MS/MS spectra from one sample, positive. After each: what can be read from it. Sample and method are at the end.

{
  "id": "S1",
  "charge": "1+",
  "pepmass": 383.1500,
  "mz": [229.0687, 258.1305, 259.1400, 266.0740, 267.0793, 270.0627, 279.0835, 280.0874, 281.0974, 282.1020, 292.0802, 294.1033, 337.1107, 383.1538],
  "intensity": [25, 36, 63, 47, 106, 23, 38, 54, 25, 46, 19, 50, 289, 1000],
  "label": ["", "", "", "C17H13ClN+", "", "", "", "C18H15ClN+", "", "", "", "C19H17ClN+ (loss of C3H7NO2)", "C20H18ClN2O+ (loss of C2H6O)", "C22H24ClN2O2+ (precursor)"]
}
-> Best formula C22H23ClN2O2 as [M+H]+; not identified further. It comes off at 0.9 min.

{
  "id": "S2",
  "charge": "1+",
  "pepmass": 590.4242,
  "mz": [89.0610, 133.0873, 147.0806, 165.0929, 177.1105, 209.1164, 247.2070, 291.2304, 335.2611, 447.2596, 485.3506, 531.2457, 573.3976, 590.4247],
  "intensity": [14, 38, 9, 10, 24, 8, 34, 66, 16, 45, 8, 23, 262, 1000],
  "label": ["", "", "", "", "", "", "C17H27O+", "C19H31O2+", "", "C22H39O9+", "", "", "C31H57O9+ (loss of NH3)", "C31H60NO9+ (precursor)"]
}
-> Likely formula C31H56O9 ([M+NH4]+, ion C31H60NO9+). Class: Phenol ethers. Estimated probability 0.94. It comes off at 1.4 min.
Structure candidates for C31H56O9 [M+NH4]+, most likely first: CCCCCCCCCc1ccc(OCCOCCOCCOCCOCCOCCOCCOCCO)cc1 0.43; CCCCCCC(C)(C)c1ccc(OCCOCCOCCOCCOCCOCCOCCOCCO)cc1 0.11; CCCCC(CCCC)c1ccc(OCCOCCOCCOCCOCCOCCOCCOCCO)cc1 0.04; CCC(C)CCC(CC)c1ccc(OCCOCCOCCOCCOCCOCCOCCOCCO)cc1 0.04; none of these 0.38

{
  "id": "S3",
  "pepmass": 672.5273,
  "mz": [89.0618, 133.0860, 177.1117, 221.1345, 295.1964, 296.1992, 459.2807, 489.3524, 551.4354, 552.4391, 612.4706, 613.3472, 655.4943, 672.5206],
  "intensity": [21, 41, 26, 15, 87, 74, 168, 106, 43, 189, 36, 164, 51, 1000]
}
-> Unknown. It comes off at 2.2 min.

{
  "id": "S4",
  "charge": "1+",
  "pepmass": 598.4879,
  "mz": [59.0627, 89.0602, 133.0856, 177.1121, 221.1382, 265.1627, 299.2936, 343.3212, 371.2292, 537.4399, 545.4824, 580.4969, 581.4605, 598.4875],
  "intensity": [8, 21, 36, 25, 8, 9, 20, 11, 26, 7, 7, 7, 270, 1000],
  "label": ["", "", "", "", "", "", "C19H39O2+", "", "C16H35O9+", "", "", "", "C31H65O9+ (loss of NH3)", "C31H68NO9+ (precursor)"]
}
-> Likely formula C31H64O9 ([M+NH4]+, ion C31H68NO9+). Class: Organooxygen compounds. Estimated probability 0.98. It comes off at 2.8 min.
Structure candidates for C31H64O9 [M+NH4]+, most likely first: CCCCCCCCCCCCCCCOCCOCCOCCOCCOCCOCCOCCOCCO 0.49; CC(C)CCCC(C)CCCC(C)CCOCCOCCOCCOCCOCCOCCOCCOCCO 0.05; none of these 0.46

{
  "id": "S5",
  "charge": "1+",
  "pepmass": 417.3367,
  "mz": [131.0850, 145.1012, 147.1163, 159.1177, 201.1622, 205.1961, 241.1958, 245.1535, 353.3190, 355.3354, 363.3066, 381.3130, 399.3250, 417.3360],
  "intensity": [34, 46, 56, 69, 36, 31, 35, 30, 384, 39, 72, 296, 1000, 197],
  "label": ["", "C11H13+", "C11H15+", "C12H15+", "", "", "", "", "C26H41+ (loss of CH2O2 + H2O)", "", "C27H39+ (loss of 3 H2O)", "", "C27H43O2+ (loss of H2O)", "C27H45O3+ (precursor)"]
}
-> The ion is C27H45O3+. Class: Steroids and steroid derivatives. Estimated probability 1.00. It comes off at 3.1 min.

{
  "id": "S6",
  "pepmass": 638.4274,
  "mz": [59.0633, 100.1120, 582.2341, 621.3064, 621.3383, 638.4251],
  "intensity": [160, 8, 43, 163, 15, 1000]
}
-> Unassigned. It comes off at 3.1 min.

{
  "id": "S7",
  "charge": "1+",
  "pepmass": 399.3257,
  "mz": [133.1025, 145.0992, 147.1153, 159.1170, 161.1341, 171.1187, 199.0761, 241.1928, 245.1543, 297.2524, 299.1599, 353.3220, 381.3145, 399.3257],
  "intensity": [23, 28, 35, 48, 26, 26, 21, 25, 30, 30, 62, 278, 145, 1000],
  "label": ["", "", "", "C12H15+", "", "", "", "", "C16H21O2+", "", "", "C26H41+ (loss of CH2O2)", "C27H41O+ (loss of H2O)", "C27H43O2+ (precursor)"]
}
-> The ion is C27H43O2+. Class: Steroids and steroid derivatives. Estimated probability 0.99. It comes off at 3.2 min.
Structure candidates, most likely first: Calcitriol, C=C1C(=CC=C2CCCC3(C)C2CCC3C(C)CCCC(C)(C)O)CC(O)CC1O as [M+H-H2O]+ 0.27; Secalciferol, C=C1CCC(O)CC1=CC=C1CCCC2(C)C1CCC2C(C)CCC(O)C(C)(C)O as [M+H-H2O]+ 0.17; CC(C)=CCCC(C)C1CCC2C3CC=C4CC(O)CC(=O)C4(C)C3CCC12C as [M+H]+ 0.11; Tacalcitol, C=C1C(=CC=C2CCCC3(C)C2CCC3C(C)CCC(O)C(C)C)CC(O)CC1O as [M+H-H2O]+ 0.08; none of these 0.37

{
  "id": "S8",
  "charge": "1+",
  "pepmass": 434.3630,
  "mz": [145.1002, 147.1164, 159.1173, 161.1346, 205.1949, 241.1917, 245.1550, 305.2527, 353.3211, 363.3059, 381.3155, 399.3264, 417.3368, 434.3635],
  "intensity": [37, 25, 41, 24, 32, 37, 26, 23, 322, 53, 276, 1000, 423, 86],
  "label": ["", "", "", "", "C15H25+", "", "", "", "C26H41+ (loss of CH7NO3)", "C27H39+ (loss of H9NO3)", "C27H41O+ (loss of 2 H2O + NH3)", "C27H43O2+ (loss of H2O + NH3)", "C27H45O3+ (loss of NH3)", "C27H48NO3+ (precursor)"]
}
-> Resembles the [M+NH4]+ spectrum of cholestan-6-oxo-3,5-diol (LMST01010126) (CC(C)CCCC(C)C1CCC2C3CC(=O)C4(O)CC(O)CCC4(C)C3CCC12C, m/z 436.3785); the precursor differs by -H2. Ion C27H48NO3+, neutral C27H44O3. The scaffold is a hypothesis. It comes off at 3.2 min.

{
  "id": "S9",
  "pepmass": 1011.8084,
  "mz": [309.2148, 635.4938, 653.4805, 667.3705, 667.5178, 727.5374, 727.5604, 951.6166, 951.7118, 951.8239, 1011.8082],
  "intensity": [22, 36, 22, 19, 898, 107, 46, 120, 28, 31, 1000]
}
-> No annotation. It comes off at 3.2 min.

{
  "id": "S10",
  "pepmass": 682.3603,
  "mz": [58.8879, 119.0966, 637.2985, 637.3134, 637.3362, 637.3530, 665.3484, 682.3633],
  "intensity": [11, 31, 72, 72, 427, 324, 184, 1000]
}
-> Unknown. It comes off at 3.4 min.

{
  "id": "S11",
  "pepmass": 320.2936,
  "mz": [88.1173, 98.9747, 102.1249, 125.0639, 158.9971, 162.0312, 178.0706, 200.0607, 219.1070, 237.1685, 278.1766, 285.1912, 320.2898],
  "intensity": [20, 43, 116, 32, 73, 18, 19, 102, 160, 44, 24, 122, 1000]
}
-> Not annotated. It comes off at 3.6 min.

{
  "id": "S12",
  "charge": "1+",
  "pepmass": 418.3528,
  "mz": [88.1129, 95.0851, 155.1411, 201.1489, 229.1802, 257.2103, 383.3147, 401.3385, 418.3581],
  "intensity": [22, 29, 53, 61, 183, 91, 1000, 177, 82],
  "label": ["", "", "", "C11H21O3+", "C13H25O3+", "C15H29O3+", "C23H43O4+ (loss of H2O + NH3)", "", "C23H48NO5+ (precursor)"]
}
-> Likely formula C23H44O5 ([M+NH4]+, ion C23H48NO5+). Class: Glycerolipids. Estimated probability 0.98. It comes off at 3.7 min.

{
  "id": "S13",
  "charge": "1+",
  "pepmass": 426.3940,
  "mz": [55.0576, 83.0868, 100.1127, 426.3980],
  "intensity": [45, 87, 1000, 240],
  "label": ["", "", "C6H14N+", "C26H52NO3+ (precursor)"]
}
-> Likely formula C26H51NO3 ([M+H]+, ion C26H52NO3+). Estimated probability 0.91. It comes off at 3.7 min.

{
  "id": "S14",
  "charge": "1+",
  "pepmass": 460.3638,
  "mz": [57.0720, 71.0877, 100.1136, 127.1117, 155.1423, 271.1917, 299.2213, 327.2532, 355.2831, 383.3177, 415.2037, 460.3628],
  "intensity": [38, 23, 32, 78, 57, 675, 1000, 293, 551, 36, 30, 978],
  "label": ["", "", "", "C8H15O+", "C10H19O+", "C15H27O4+", "C17H31O4+", "C19H35O4+", "C21H39O4+", "", "", "C25H50NO6+ (precursor)"]
}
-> Likely formula C25H46O6 ([M+NH4]+, ion C25H50NO6+). Estimated probability 0.99. It comes off at 4.3 min.

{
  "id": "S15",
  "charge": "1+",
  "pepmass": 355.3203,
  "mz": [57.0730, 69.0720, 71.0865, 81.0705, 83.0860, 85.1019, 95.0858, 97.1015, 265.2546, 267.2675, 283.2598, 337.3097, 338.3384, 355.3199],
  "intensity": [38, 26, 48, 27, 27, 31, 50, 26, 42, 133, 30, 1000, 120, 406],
  "label": ["", "", "C5H11+", "", "", "", "C7H11+", "", "C18H33O+ (loss of C4H10O2)", "C18H35O+ (loss of C4H8O2)", "", "C22H41O2+ (loss of H2O)", "", "C22H43O3+ (precursor)"]
}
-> Ion formula probably C22H43O3+. Estimated probability 0.58. It comes off at 4.6 min.

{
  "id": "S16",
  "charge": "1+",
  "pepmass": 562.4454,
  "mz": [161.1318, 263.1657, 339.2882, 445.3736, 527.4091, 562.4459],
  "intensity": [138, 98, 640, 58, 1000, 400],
  "label": ["C12H17+", "C16H23O3+", "C21H39O3+", "", "C34H55O4+ (loss of H2O + NH3)", "C34H60NO5+ (precursor)"]
}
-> Ion formula probably C34H60NO5+. It comes off at 5.9 min.

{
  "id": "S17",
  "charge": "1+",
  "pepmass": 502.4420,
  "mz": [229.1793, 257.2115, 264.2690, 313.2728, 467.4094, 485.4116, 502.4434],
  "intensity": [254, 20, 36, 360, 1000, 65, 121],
  "label": ["C13H25O3+", "", "", "C19H37O3+", "C29H55O4+ (loss of H2O + NH3)", "", "C29H60NO5+ (precursor)"]
}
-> Likely formula C29H56O5 ([M+NH4]+, ion C29H60NO5+). Class: Glycerolipids. Estimated probability 0.94. It comes off at 6.1 min.

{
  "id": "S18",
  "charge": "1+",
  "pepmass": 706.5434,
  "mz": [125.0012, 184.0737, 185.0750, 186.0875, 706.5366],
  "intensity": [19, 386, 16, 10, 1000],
  "label": ["", "C5H15NO4P+", "", "", "C38H77NO8P+ (precursor)"]
}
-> Likely formula C38H76NO8P ([M+H]+, ion C38H77NO8P+). Class: Glycerophospholipids. Estimated probability 1.00. It comes off at 6.3 min.

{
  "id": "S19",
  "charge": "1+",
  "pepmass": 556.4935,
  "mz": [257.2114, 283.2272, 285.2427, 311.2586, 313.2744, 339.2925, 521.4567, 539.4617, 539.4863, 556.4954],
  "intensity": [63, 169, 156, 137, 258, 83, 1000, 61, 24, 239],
  "label": ["C15H29O3+", "C17H31O3+", "C17H33O3+", "C19H35O3+", "C19H37O3+", "", "C33H61O4+ (loss of H2O + NH3)", "", "", "C33H66NO5+ (precursor)"]
}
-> Lipid: DG 30:1 (C33H62O5, [M+NH4]+). It comes off at 6.9 min.

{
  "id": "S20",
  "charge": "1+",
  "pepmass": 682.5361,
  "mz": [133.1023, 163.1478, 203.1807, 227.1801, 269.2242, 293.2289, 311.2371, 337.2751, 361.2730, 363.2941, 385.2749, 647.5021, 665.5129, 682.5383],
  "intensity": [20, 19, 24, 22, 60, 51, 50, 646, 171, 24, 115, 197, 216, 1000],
  "label": ["", "", "", "", "", "", "C22H31O+", "C21H37O3+", "C23H37O3+", "", "C25H37O3+", "C43H67O4+ (loss of H2O + NH3)", "C43H69O5+ (loss of NH3)", "C43H72NO5+ (precursor)"]
}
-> Fragments are those of a diacylglycerol. Mass fits DG 40:8, C43H68O5, as [M+NH4]+. It comes off at 7.1 min.

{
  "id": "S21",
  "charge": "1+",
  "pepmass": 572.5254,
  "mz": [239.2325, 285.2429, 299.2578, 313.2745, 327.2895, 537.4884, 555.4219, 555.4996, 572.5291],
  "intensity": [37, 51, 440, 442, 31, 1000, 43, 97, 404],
  "label": ["", "C17H33O3+", "C18H35O3+", "C19H37O3+", "", "C34H65O4+ (loss of H2O + NH3)", "", "C34H67O5+ (loss of NH3)", "C34H70NO5+ (precursor)"]
}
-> Fragments are those of a diacylglycerol. Mass fits DG 15:0_16:0, C34H66O5, as [M+NH4]+. It comes off at 7.5 min.

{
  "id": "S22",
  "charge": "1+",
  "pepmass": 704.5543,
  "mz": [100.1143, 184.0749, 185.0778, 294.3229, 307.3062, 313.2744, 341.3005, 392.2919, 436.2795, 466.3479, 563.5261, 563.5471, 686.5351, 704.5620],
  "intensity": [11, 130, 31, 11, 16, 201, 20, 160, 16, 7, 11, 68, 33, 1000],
  "label": ["", "C12H10NO+", "", "", "", "C19H37O3+", "", "C20H43NO4P+", "", "", "", "", "", "C39H79NO7P+ (precursor)"]
}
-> Level 3: PC O-31:1 | C39H78NO7P | [M+H]+. It comes off at 7.6 min.

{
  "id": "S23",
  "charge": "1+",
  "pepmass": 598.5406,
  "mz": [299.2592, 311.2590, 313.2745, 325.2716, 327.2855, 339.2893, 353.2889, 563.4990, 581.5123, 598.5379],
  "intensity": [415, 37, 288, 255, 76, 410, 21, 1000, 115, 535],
  "label": ["C18H35O3+", "", "C19H37O3+", "", "", "C21H39O3+", "", "", "C36H69O5+ (loss of NH3)", "C36H72NO5+ (precursor)"]
}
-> Lipid: DG 33:1 (C36H68O5, [M+NH4]+). It comes off at 7.6 min.

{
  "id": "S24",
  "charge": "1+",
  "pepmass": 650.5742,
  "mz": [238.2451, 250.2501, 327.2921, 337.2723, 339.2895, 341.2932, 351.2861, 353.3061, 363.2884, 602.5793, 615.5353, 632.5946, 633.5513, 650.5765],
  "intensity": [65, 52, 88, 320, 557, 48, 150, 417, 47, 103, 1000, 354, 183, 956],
  "label": ["", "", "", "C21H37O3+", "C21H39O3+", "", "", "C22H41O3+", "C23H39O3+", "", "C40H71O4+ (loss of H2O + NH3)", "", "", "C40H76NO5+ (precursor)"]
}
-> Lipid: DG 37:3 (C40H72O5, [M+NH4]+). It comes off at 7.9 min.

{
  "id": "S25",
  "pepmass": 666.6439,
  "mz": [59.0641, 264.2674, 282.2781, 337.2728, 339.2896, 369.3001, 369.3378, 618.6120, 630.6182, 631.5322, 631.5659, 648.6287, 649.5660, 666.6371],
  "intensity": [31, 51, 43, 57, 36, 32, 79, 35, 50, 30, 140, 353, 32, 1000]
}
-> No confident match or formula. It comes off at 8.2 min.

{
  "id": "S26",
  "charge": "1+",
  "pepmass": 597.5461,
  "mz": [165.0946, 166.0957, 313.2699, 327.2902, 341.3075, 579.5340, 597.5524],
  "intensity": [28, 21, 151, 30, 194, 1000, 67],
  "label": ["", "", "", "", "C21H41O3+", "C37H71O4+ (loss of H2O)", "C37H73O5+ (precursor)"]
}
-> Likely formula C37H72O5 ([M+H]+, ion C37H73O5+). Class: Glycerolipids. Estimated probability 1.00. It comes off at 8.4 min.

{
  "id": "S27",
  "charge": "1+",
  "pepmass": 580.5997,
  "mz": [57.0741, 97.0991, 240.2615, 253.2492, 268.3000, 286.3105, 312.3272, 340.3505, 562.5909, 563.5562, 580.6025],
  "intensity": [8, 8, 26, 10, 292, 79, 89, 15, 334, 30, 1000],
  "label": ["", "", "", "", "C18H38N+", "C18H40NO+", "C20H42NO+", "", "C38H76NO+ (loss of H2O)", "", "C38H78NO2+ (precursor)"]
}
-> Likely formula C38H77NO2 ([M+H]+, ion C38H78NO2+). Estimated probability 0.98. It comes off at 8.4 min.
Structure candidates for C38H77NO2 [M+H]+, most likely first: N-[(2S,3R)-3-hydroxyoctadecan-2-yl]icosanamide, CCCCCCCCCCCCCCCCCCCC(=O)NC(C)C(O)CCCCCCCCCCCCCCC 0.29; N-(1-hydroxyoctadecan-2-yl)icosanamide, CCCCCCCCCCCCCCCCCCCC(=O)NC(CO)CCCCCCCCCCCCCCCC 0.10; none of these 0.61

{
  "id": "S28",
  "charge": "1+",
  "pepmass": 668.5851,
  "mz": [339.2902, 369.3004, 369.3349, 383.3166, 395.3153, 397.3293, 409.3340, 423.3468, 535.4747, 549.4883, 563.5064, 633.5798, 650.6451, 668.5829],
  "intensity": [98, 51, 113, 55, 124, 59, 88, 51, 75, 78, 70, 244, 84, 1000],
  "label": ["C21H39O3+", "C22H41O4+", "C23H45O3+", "C23H43O4+", "C24H43O4+", "C24H45O4+", "C25H45O4+", "C26H47O4+", "C34H63O4+", "C35H65O4+", "C36H67O4+", "", "", "C40H78NO6+ (precursor)"]
}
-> Lipid: TG 37:1 (C40H74O6, [M+NH4]+). It comes off at 8.5 min.

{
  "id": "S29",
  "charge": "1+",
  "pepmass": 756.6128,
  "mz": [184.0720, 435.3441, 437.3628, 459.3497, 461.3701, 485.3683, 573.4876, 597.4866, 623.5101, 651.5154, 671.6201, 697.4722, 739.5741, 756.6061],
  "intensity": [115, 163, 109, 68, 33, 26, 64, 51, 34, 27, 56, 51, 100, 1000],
  "label": ["", "", "C27H49O4+", "C29H47O4+", "", "", "C37H65O4+", "C39H65O4+", "", "", "C44H81NO3+•", "", "", "C47H82NO6+ (precursor)"]
}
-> Precursor ion composition C47H82NO6+; no structure assigned. It comes off at 8.5 min.

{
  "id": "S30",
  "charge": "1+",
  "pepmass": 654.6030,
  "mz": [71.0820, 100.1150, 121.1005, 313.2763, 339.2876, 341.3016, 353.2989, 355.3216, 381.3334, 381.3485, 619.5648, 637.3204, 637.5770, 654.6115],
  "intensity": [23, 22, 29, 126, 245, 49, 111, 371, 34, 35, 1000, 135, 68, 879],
  "label": ["", "", "", "", "C21H39O3+", "", "", "C22H43O3+", "", "", "C40H75O4+ (loss of H2O + NH3)", "", "C40H77O5+ (loss of NH3)", "C40H80NO5+ (precursor)"]
}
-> Lipid: DG 37:1 (C40H76O5, [M+NH4]+). It comes off at 8.6 min.

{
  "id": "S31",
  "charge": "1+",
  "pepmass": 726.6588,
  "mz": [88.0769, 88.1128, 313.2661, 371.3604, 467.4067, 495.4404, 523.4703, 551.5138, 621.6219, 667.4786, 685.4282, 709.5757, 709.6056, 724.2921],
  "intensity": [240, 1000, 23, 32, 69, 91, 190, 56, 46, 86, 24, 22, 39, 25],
  "label": ["", "", "", "", "", "C31H59O4+", "C33H63O4+", "", "C41H81O3+", "", "", "", "", ""]
}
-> The ion is C44H88NO6+. Class: Glycerolipids. Estimated probability 0.97. It comes off at 8.7 min.

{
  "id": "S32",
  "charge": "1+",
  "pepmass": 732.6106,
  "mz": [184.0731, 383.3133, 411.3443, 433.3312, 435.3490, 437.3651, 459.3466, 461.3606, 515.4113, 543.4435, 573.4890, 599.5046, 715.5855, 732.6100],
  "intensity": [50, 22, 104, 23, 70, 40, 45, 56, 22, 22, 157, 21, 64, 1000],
  "label": ["", "", "", "C27H45O4+", "C27H47O4+", "C27H49O4+", "C29H47O4+", "C29H49O4+", "C33H55O4+", "C35H59O4+", "C37H65O4+", "C39H67O4+", "C45H79O6+ (loss of NH3)", "C45H82NO6+ (precursor)"]
}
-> [M+NH4]+ of TG 42:4, C45H78O6 (rule-based lipid annotation). It comes off at 8.7 min.

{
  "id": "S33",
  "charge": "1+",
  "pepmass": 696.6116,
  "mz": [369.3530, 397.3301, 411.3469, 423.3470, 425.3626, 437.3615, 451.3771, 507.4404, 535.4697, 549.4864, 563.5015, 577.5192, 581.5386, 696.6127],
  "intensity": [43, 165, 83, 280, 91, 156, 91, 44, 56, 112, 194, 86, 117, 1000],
  "label": ["C27H45+", "C24H45O4+", "C25H47O4+", "C26H47O4+", "C26H49O4+", "C27H49O4+", "C28H51O4+", "C32H59O4+", "C34H63O4+", "C35H65O4+", "C36H67O4+", "C37H69O4+", "", "C42H82NO6+ (precursor)"]
}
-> The ion is C42H82NO6+. Estimated probability 1.00. It comes off at 9.0 min.

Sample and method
Sample origin: Homo sapiens
Treatment: peak exercise
Material: plasma
Method: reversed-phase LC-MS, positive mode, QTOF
Clinical group: scleroderma, low risk of PAH
Data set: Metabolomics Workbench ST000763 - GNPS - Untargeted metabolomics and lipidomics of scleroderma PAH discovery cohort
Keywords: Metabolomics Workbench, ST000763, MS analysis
